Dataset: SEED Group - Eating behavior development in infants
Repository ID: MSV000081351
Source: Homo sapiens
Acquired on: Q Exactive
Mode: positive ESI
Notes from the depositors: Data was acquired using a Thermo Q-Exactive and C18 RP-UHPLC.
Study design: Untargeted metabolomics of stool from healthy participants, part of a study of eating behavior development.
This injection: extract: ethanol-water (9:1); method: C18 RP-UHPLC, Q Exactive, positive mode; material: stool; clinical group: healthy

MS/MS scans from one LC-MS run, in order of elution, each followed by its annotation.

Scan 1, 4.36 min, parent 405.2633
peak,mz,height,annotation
1,95.0855,104,C7H11+
2,107.0855,92,C8H11+
3,145.1011,84,C11H13+
4,159.1168,151,C12H15+
5,185.1324,90,C14H17+
6,195.1167,151,C15H15+
7,197.1323,122,C15H17+
8,209.1325,103,C16H17+
9,211.1480,96,C16H19+
10,223.1481,98,
11,243.1377,150,C16H19O2+
12,305.2256,423,C23H29+
13,323.2365,458,C23H31O+
14,333.2209,197,C24H29O+
15,351.2319,999,C24H31O2+
16,352.2352,101,
17,369.2424,684,C24H33O3+
18,387.2530,267,C24H35O4+
Neutral formula C24H36O5 ([M+H]+); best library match 3a-7,12-diketo-cholanic-acid, SMILES C(=O)(O)CCC(C)C1CCC2C3C(=O)CC4CC(O)CCC4(C)C3CC(=O)C12C. Compound class: Lipids and lipid-like molecules > Steroids and steroid derivatives.

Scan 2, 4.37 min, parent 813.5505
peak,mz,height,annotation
1,81.0336,107,C5H5O+
2,159.1169,145,C12H15+
3,305.2255,142,C23H29+
4,323.2366,211,C23H31O+
5,335.2364,189,C24H31O+
6,351.2320,458,C24H31O2+
7,352.2350,161,
8,353.2475,638,C24H33O2+
9,355.2630,130,C24H35O2+
10,369.2424,423,C24H33O3+
11,370.2460,155,
12,371.2581,999,C24H35O3+
13,372.2611,109,
14,387.2532,534,C24H35O4+
15,388.2565,200,
16,389.2685,831,C24H37O4+
17,390.2721,98,
18,405.2634,198,C24H37O5+
The ion is C48H77O10+. This ion alone may not settle the call. (p = 0.94)

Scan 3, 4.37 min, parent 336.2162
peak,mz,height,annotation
1,60.0812,78,C3H10N+
2,85.0285,999,C4H5O2+
3,91.0542,51,C7H7+
4,105.0699,68,C8H9+
5,119.0855,51,C9H11+
6,147.1168,233,C11H15+
7,157.0496,54,C7H9O4+
8,175.1118,63,C12H15O+
9,277.1430,91,C16H21O4+
10,336.2170,329,C19H30NO4+ (precursor)
The ion is C19H30NO4+. (p = 1.00)

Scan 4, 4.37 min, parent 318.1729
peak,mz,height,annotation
1,57.0339,68,C3H5O+
2,67.0546,250,C5H7+
3,69.0702,97,C5H9+
4,81.0700,342,C6H9+
5,83.0492,192,C5H7O+
6,91.0542,144,C7H7+
7,93.0699,175,C7H9+
8,95.0855,96,C7H11+
9,105.0699,162,C8H9+
10,107.0855,266,C8H11+
11,109.1012,515,C8H13+
12,122.0270,669,C3H8NO2S+
13,123.1168,277,C9H15+
14,133.1012,929,
15,151.1118,999,C10H15O+
16,169.1045,72,C10H17S+
17,197.1535,320,C12H21O2+
18,318.1758,63,C15H28NO4S+ (precursor)
Ion C15H28NO4S+, likely [M+H]+ of C15H27NO4S; structure open. Class: Carboxylic acids and derivatives. (p = 0.97)

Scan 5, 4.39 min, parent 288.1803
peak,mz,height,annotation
1,69.0702,72,C5H9+
2,79.0544,77,C6H7+
3,81.0700,94,C6H9+
4,93.0699,283,C7H9+
5,95.0491,107,C6H7O+
6,107.0855,150,C8H11+
7,109.1012,110,C8H13+
8,133.1011,88,
9,151.1118,999,C10H15O+
10,152.1150,42,
11,211.1327,79,C12H19O3+
Ion C14H26NO5+, likely [M+NH4]+ of C14H22O5; structure open. (p = 0.95)

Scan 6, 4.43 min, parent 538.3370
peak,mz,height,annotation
1,73.0287,193,
2,81.0700,202,C6H9+
3,84.0444,175,C4H6NO+
4,89.0597,528,
5,95.0855,179,C7H11+
6,102.0549,174,C4H8NO2+
7,107.0855,192,C8H11+
8,109.1012,172,C8H13+
9,130.0499,395,C5H8NO3+
10,133.0859,292,
11,148.0604,999,C5H10NO4+
12,165.0911,175,
13,209.1324,298,C16H17+
14,213.1637,175,C16H21+
15,227.1436,210,C16H19O+
16,319.2417,408,
17,337.2521,637,
18,484.3054,748,C29H42NO5+
Formula C29H47NO8, ion [M+H]+. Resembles Glu-CA (CC(CCC(=O)NC(CCC(=O)O)C(=O)O)C1CCC2C3C(O)CC4CC(O)CCC4(C)C3CC(O)C12C) but not peak for peak; possibly an isomer. Ambiguous: Glu-aMCA (CC(CCC(=O)NC(CCC(=O)O)C(=O)O)C1CCC2C3C(O)C(O)C4CC(O)CCC4(C)C3CCC12C) fits too.

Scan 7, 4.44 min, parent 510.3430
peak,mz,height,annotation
1,70.0654,73,
2,74.0602,244,
3,81.0700,99,C6H9+
4,95.0855,91,C7H11+
5,102.0549,317,C4H8NO2+
6,107.0855,82,C8H11+
7,120.0655,999,C4H10NO3+
8,159.1168,87,C12H15+
9,199.1481,83,C15H19+
10,202.1073,118,C9H16NO4+
11,209.1324,257,C16H17+
12,213.1636,134,C16H21+
13,227.1433,169,C16H19O+
14,227.1787,77,C17H23+
15,319.2417,311,
16,337.2521,605,
17,456.3108,578,C28H42NO4+
18,474.3210,84,C28H44NO5+
Neutral formula C28H47NO7 ([M+H]+); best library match Thr-CA, SMILES CC(O)C(NC(=O)CCC(C)C1CCC2C3C(O)CC4CC(O)CCC4(C)C3CC(O)C12C)C(=O)O. Ambiguous: Thr-bMCA (CC(O)C(NC(=O)CCC(C)C1CCC2C3C(O)C(O)C4CC(O)CCC4(C)C3CCC12C)C(=O)O) fits too.

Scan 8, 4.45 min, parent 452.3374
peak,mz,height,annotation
1,81.0700,187,C6H9+
2,85.0284,168,C4H5O2+
3,85.0648,140,C5H9O+
4,93.0698,127,C7H9+
5,95.0854,390,C7H11+
6,107.0854,133,C8H11+
7,109.1012,135,C8H13+
8,113.0960,156,C7H13O+
9,121.1011,129,
10,133.1010,145,
11,145.1010,151,C11H13+
12,187.1480,462,C14H19+
13,267.1739,127,
14,285.1844,268,
15,363.2682,397,C26H35O+
16,381.2787,999,C26H37O2+
17,399.2895,447,C26H39O3+
18,417.3000,230,C26H41O4+
The ion is C26H46NO5+. Class: Steroids and steroid derivatives. (p = 1.00)

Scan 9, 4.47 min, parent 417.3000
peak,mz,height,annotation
1,81.0700,580,C6H9+
2,93.0698,367,C7H9+
3,95.0855,999,C7H11+
4,107.0855,388,C8H11+
5,109.1012,535,C8H13+
6,119.0855,320,C9H11+
7,121.1012,358,
8,122.0269,275,
9,133.1011,330,
10,135.1167,324,C10H15+
11,145.1012,371,C11H13+
12,149.0962,365,C10H13O+
13,159.1167,340,C12H15+
14,187.1480,674,C14H19+
15,285.1844,346,C19H25O2+
16,363.2683,541,C26H35O+
17,381.2779,933,C26H37O2+
18,399.2890,362,C26H39O3+
The ion is C26H41O4+. (p = 1.00) May be an in-source fragment of 8.

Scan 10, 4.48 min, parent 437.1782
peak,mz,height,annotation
1,81.0700,405,C6H9+
2,95.0855,858,C7H11+
3,109.1012,368,C8H13+
4,113.0961,321,C7H13O+
5,119.0855,444,C9H11+
6,133.1011,364,
7,145.1011,381,C11H13+
8,175.1116,450,C12H15O+
9,213.1637,350,C16H21+
10,235.1325,787,C14H19O3+
11,251.1792,480,C19H23+
12,317.1359,354,C16H22NaO5+
13,347.2733,346,
14,365.2840,733,
15,377.1570,999,C18H26NaO7+
16,383.2946,606,
17,401.3055,365,
18,437.1774,474,C20H30NaO9+ (precursor)
Ion C20H30NaO9+, likely [M+Na]+ of C20H30O9; structure open. (p = 0.99)

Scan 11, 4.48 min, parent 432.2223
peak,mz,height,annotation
1,81.0700,165,C6H9+
2,89.0597,173,C4H9O2+
3,93.0699,89,C7H9+
4,95.0855,127,C7H11+
5,105.0698,89,C8H9+
6,107.0855,71,C8H11+
7,109.1012,145,C8H13+
8,119.0855,97,C9H11+
9,121.1012,71,
10,131.0855,101,C10H11+
11,133.0853,111,
12,133.1006,165,
13,157.1012,94,C12H13+
14,175.1117,349,C12H15O+
15,235.1328,999,C14H19O3+
16,236.1361,86,
17,295.1531,85,C16H23O5+
18,395.2946,87,
Ion C20H34NO9+, likely [M+NH4]+ of C20H30O9; structure open. (p = 0.93)

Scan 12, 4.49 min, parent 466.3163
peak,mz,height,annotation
1,76.0395,318,C2H6NO2+
2,81.0700,283,C6H9+
3,95.0855,256,C7H11+
4,107.0855,181,C8H11+
5,109.1012,263,C8H13+
6,158.0811,273,C7H12NO3+
7,177.0910,174,
8,199.1481,195,C15H19+
9,209.1325,350,C16H17+
10,213.1635,210,C16H21+
11,227.1434,230,C16H19O+
12,319.2417,393,C24H31+
13,337.2521,736,C24H33O+
14,395.2951,231,
15,412.2846,999,C26H38NO3+
16,413.3044,342,
17,430.2956,169,C26H40NO4+
18,431.3162,174,
Level 3: C26H43NO6 | [M+H]+ | glycocholic acid or isomer | CC(CCC(O)=NCC(=O)O)C1CCC2C3C(O)CC4CC(O)CCC4(C)C3CC(O)C12C
